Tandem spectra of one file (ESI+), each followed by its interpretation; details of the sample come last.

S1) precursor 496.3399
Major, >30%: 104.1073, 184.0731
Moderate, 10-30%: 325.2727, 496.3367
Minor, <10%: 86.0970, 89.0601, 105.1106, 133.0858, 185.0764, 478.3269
LPC 16:0, C24H50NO7P, [M+H]+; lysophosphatidylcholine by its class-specific fragments. Eluted at 1414 s.
Annotated peaks: 86.0970 = C5H12N+ | 104.1073 = C5H14NO+ | 184.0731 = C5H15NO4P+ | 496.3367 = precursor

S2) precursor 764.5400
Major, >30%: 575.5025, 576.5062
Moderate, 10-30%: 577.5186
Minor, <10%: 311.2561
[M+NH4]+ of PG 34:2, C40H75O10P (rule-based lipid annotation). Eluted at 1422 s.
Annotated peaks: 577.5186 = C37H69O4+

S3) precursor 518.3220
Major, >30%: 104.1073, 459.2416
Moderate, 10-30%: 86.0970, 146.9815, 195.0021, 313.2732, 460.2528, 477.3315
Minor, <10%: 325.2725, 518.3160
LPC 16:0, C24H50NO7P, [M+Na]+ (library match). Branching and the place of the chain on the backbone are not determined. Class: lysophosphatidylcholine. Eluted at 1414 s.
Annotated peaks: 86.0970 = C5H12N+ | 104.1073 = C5H14NO+ | 146.9815 = C2H5NaO4P+

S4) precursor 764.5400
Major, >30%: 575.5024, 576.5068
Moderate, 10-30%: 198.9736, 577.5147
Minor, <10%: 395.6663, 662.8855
Fragments are those of a phosphatidylglycerol (or its isomer BMP). Mass fits PG 34:2, C40H75O10P, as [M+NH4]+. Sum composition; the individual chains are not resolved. Eluted at 1404 s.

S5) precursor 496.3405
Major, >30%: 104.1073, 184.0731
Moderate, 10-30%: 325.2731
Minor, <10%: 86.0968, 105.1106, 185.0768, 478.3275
Fragments are those of a lysophosphatidylcholine. Mass fits LPC 16:0, C24H50NO7P, as [M+H]+. Eluted at 1435 s.
Annotated peaks: 86.0968 = C5H12N+ | 104.1073 = C5H14NO+ | 184.0731 = C5H15NO4P+

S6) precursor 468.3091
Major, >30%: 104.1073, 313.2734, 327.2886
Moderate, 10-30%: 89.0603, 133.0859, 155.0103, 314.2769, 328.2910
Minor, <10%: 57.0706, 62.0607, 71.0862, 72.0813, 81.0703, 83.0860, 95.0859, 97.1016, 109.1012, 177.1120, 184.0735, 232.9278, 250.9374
Formula only (level 4): ion C22H47NO7P+; adduct uncertain. Eluted at 1423 s.
Annotated peaks: 62.0607 = C2H8NO+ | 83.0860 = C6H11+ | 89.0603 = C4H9O2+ | 95.0859 = C7H11+ | 97.1016 = C7H13+ | 104.1073 = C5H14NO+ | 133.0859 = C6H13O3+ | 155.0103 = C3H8O5P+ | 184.0735 = C5H15NO4P+

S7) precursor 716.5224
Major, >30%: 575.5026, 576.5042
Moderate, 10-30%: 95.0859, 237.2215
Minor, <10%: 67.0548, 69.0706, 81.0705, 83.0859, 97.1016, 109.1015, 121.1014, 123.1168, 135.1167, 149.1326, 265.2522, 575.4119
phosphatidylethanolamine; PE 34:2; C39H74NO8P; [M+H]+. Eluted at 1403 s.
Annotated peaks: 81.0705 = C6H9+ | 83.0859 = C6H11+ | 95.0859 = C7H11+ | 97.1016 = C7H13+ | 109.1015 = C8H13+ | 121.1014 = C9H13+ | 123.1168 = C9H15+ | 135.1167 = C10H15+ | 237.2215 = C16H29O+

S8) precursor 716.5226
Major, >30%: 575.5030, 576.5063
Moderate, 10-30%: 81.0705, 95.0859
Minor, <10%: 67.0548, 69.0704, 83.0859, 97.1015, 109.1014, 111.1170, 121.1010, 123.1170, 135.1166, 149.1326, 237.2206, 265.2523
Fragments are those of a phosphatidylethanolamine. Mass fits PE 34:2, C39H74NO8P, as [M+H]+. Eluted at 1414 s.
Annotated peaks: 67.0548 = C5H7+ | 69.0704 = C5H9+ | 81.0705 = C6H9+ | 83.0859 = C6H11+ | 95.0859 = C7H11+ | 97.1015 = C7H13+ | 109.1014 = C8H13+ | 111.1170 = C8H15+ | 121.1010 = C9H13+ | 135.1166 = C10H15+ | 149.1326 = C11H17+ | 265.2523 = C18H33O+ | 575.5030 = C37H67O4+

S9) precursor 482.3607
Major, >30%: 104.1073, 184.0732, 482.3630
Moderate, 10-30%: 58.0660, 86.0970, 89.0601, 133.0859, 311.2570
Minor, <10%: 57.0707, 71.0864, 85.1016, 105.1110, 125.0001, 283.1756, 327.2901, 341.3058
Tentative: LPC O-16:0 (C24H52NO6P, [M+H]+). The spectrum gives chain length, not branching or attachment site. Belongs to ether lysophosphatidylcholine. Eluted at 1434 s.
Annotated peaks: 57.0707 = C4H9+ | 71.0864 = C5H11+ | 85.1016 = C6H13+ | 86.0970 = C5H12N+ | 104.1073 = C5H14NO+ | 125.0001 = C2H6O4P+ | 184.0732 = C5H15NO4P+ | 482.3630 = precursor

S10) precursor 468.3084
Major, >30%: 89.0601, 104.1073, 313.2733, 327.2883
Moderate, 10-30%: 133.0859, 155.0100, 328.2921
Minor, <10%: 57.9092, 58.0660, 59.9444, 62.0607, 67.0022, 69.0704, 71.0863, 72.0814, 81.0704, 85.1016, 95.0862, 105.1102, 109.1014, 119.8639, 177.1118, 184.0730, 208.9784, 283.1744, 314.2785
Precursor ion composition C22H47NO7P+; no structure assigned. Eluted at 1411 s.
Annotated peaks: 58.0660 = C3H8N+ | 62.0607 = C2H8NO+ | 71.0863 = C5H11+ | 72.0814 = C4H10N+ | 81.0704 = C6H9+ | 85.1016 = C6H13+ | 89.0601 = C4H9O2+ | 95.0862 = C7H11+ | 104.1073 = C5H14NO+ | 109.1014 = C8H13+ | 133.0859 = C6H13O3+ | 155.0100 = C3H8O5P+ | 177.1118 = C8H17O4+ | 184.0730 = C5H15NO4P+

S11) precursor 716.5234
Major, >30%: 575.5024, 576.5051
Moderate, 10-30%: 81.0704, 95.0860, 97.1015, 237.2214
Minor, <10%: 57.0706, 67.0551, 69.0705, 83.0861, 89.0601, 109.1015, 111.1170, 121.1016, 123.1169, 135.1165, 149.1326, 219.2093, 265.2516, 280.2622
Lipid: PE 34:2 (C39H74NO8P, [M+H]+). Eluted at 1424 s.
Annotated peaks: 67.0551 = C5H7+ | 69.0705 = C5H9+ | 81.0704 = C6H9+ | 83.0861 = C6H11+ | 95.0860 = C7H11+ | 97.1015 = C7H13+ | 109.1015 = C8H13+ | 121.1016 = C9H13+ | 123.1169 = C9H15+ | 135.1165 = C10H15+ | 149.1326 = C11H17+ | 237.2214 = C16H29O+

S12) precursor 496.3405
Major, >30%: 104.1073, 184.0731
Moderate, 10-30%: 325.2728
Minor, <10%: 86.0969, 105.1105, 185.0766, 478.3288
Level 3: LPC 16:0 | C24H50NO7P | [M+H]+. Eluted at 1424 s.
Annotated peaks: 86.0969 = C5H12N+ | 104.1073 = C5H14NO+ | 184.0731 = C5H15NO4P+ | 478.3288 = C24H49NO6P+ (loss of H2O)

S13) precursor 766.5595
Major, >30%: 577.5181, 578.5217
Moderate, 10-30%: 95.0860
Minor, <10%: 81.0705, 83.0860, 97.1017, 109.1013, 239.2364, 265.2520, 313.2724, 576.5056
Fragments are those of a phosphatidylglycerol (or its isomer BMP). Mass fits PG 34:1, C40H77O10P, as [M+NH4]+. Eluted at 1416 s.
Annotated peaks: 81.0705 = C6H9+ | 83.0860 = C6H11+ | 95.0860 = C7H11+ | 97.1017 = C7H13+ | 109.1013 = C8H13+

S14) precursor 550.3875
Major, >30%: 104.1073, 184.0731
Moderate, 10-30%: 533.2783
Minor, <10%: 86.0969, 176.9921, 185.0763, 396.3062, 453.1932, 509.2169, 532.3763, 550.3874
Lipid: LPC 20:1 (C28H56NO7P, [M+H]+). Eluted at 1434 s.
Annotated peaks: 86.0969 = C5H12N+ | 104.1073 = C5H14NO+ | 184.0731 = C5H15NO4P+ | 532.3763 = C28H55NO6P+ (loss of H2O) | 550.3874 = precursor

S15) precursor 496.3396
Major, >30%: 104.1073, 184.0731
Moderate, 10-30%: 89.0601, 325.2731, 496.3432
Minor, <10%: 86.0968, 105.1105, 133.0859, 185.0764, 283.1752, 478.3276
lysophosphatidylcholine; LPC 16:0; C24H50NO7P; [M+H]+. Eluted at 1403 s.
Annotated peaks: 86.0968 = C5H12N+ | 104.1073 = C5H14NO+ | 184.0731 = C5H15NO4P+ | 496.3432 = precursor

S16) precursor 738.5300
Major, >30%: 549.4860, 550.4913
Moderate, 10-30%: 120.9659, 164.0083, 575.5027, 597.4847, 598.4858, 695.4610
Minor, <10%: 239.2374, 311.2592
Level 3: PG 32:1 | C38H73O10P | [M+NH4]+. Only the total of carbons and double bonds is known. Eluted at 1395 s.

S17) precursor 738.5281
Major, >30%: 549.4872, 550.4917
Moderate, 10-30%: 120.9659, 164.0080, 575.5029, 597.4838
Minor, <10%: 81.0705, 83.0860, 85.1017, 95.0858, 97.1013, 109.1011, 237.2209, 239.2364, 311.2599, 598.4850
phosphatidylglycerol (or its isomer BMP); PG 32:1; C38H73O10P; [M+NH4]+. Only the total of carbons and double bonds is known. Eluted at 1407 s.
Annotated peaks: 81.0705 = C6H9+ | 95.0858 = C7H11+ | 97.1013 = C7H13+ | 549.4872 = C35H65O4+ | 575.5029 = C37H67O4+

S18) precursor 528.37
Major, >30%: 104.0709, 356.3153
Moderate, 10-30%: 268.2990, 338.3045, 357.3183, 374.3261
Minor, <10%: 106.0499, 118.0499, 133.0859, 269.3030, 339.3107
Unknown. Eluted at 1428 s.

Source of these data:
Organism or sample type: Theonella swinhoei
MS platform: Q Exactive
Preparation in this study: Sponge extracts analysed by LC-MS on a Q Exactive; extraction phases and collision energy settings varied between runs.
Sample metadata: material: sponge tissue
Dataset: Theonella swinhoei (white chemotype)
MassIVE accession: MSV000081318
